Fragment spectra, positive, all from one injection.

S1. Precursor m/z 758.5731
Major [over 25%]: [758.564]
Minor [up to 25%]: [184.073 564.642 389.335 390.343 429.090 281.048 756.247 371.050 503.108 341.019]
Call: [M+H]+ of PC 34:2, C42H80NO8P (rule-based lipid annotation). Sum composition; the individual chains are not resolved. Eluted at 12.0 min.
Peaks:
- 758.564 C42H81NO8P+ (precursor)
- 184.073 C5H15NO4P+

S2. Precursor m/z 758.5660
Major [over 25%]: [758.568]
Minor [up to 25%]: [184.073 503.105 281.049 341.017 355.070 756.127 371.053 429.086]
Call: Lipid: PC 34:2 (C42H80NO8P, [M+H]+). Sum composition; the individual chains are not resolved. Eluted at 15.9 min.
Peaks:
- 758.568 C42H81NO8P+ (precursor)
- 184.073 C5H15NO4P+

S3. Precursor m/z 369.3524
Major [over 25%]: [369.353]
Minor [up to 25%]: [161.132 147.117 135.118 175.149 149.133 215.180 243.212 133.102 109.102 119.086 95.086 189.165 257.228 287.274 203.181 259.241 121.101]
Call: Composition C27H45+; not identified further. Class: Steroids and steroid derivatives. Eluted at 10.7 min.
Peaks:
- 369.353 C27H45+ (precursor)
- 287.274 C21H35+
- 259.241 C19H31+
- 243.212 C18H27+
- 215.180 C16H23+
- 203.181 C15H23+
- 189.165 C14H21+
- 175.149 C13H19+
- 161.132 C12H17+
- 149.133 C11H17+
- 147.117 C11H15+
- 135.118 C10H15+
- 133.102 C10H13+
- 121.101 C9H13+
- 119.086 C9H11+
- 109.102 C8H13+
- 95.086 C7H11+

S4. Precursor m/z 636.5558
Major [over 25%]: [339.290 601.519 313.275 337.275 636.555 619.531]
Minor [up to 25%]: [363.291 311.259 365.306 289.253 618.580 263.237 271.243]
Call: Fragments are those of a diacylglycerol. Mass fits DG 36:3, C39H70O5, as [M+NH4]+. Only the total of carbons and double bonds is known. Eluted at 7.9 min.
Peaks:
- 636.555 C39H74NO5+ (precursor)
- 619.531 C39H71O5+
- 601.519 C39H69O4+
- 365.306 C23H41O3+
- 363.291 C23H39O3+
- 339.290 C21H39O3+
- 337.275 C21H37O3+
- 313.275 C19H37O3+
- 311.259 C19H35O3+
- 289.253 C20H33O+
- 271.243 C20H31+
- 263.237 C18H31O+

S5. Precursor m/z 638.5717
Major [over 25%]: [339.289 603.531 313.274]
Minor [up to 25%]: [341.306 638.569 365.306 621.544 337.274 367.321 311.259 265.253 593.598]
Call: Fragments are those of a diacylglycerol. Mass fits DG 18:1_18:1, C39H72O5, as [M+NH4]+. Double-bond positions are not determined. Eluted at 8.2 min.
Peaks:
- 638.569 C39H76NO5+ (precursor)
- 621.544 C39H73O5+
- 367.321 C23H43O3+
- 365.306 C23H41O3+
- 341.306 C21H41O3+
- 339.289 C21H39O3+
- 337.274 C21H37O3+
- 313.274 C19H37O3+
- 311.259 C19H35O3+
- 265.253 C18H33O+

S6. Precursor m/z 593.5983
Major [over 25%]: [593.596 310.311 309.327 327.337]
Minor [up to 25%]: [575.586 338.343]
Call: Composition C38H77N2O2+; not identified further. Class: Fatty Acyls. Eluted at 8.4 min.
Peaks:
- 593.596 C38H77N2O2+ (precursor)
- 575.586 C38H75N2O+
- 338.343 C22H44NO+
- 327.337 C20H43N2O+
- 310.311 C20H40NO+
- 309.327 C20H41N2+

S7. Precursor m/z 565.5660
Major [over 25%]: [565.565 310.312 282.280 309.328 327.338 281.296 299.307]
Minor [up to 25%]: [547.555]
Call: Composition C36H73N2O2+; not identified further. Eluted at 7.9 min.
Peaks:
- 565.565 C36H73N2O2+ (precursor)
- 547.555 C36H71N2O+
- 327.338 C20H43N2O+
- 310.312 C20H40NO+
- 309.328 C20H41N2+
- 299.307 C18H39N2O+
- 282.280 C18H36NO+
- 281.296 C18H37N2+

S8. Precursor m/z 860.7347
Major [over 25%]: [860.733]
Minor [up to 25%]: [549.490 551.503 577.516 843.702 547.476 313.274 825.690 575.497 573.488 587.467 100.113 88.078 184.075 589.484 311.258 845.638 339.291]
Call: C53H98NO7+; most likely C53H94O7 as [M+NH4]+. No structure assigned. Eluted at 9.8 min.
Peaks:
- 860.733 C53H98NO7+ (precursor)
- 589.484 C37H65O5+
- 587.467 C37H63O5+
- 573.488 C37H65O4+
- 551.503 C35H67O4+
- 549.490 C35H65O4+
- 547.476 C35H63O4+
- 339.291 C21H39O3+
- 313.274 C19H37O3+
- 311.258 C19H35O3+
- 184.075 C12H10NO+

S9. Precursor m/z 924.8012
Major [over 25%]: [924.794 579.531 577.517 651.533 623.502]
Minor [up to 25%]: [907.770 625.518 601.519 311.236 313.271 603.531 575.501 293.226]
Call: Level 3: TG 56:6 | C59H102O6 | [M+NH4]+. Sum composition; the individual chains are not resolved. Eluted at 10.6 min.
Peaks:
- 924.794 C59H106NO6+ (precursor)
- 651.533 C43H71O4+
- 625.518 C41H69O4+
- 623.502 C41H67O4+
- 601.519 C39H69O4+
- 311.236 C22H31O+
- 293.226 C22H29+

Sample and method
Organism or sample type: Homo sapiens
This injection: method: positive mode QTOF; strain: Huh-7; material: cultured liver cells
Dataset: Metabolomics Workbench ST000665 - GNPS - Nonalcoholic fatty liver disease (NAFLD) Studies
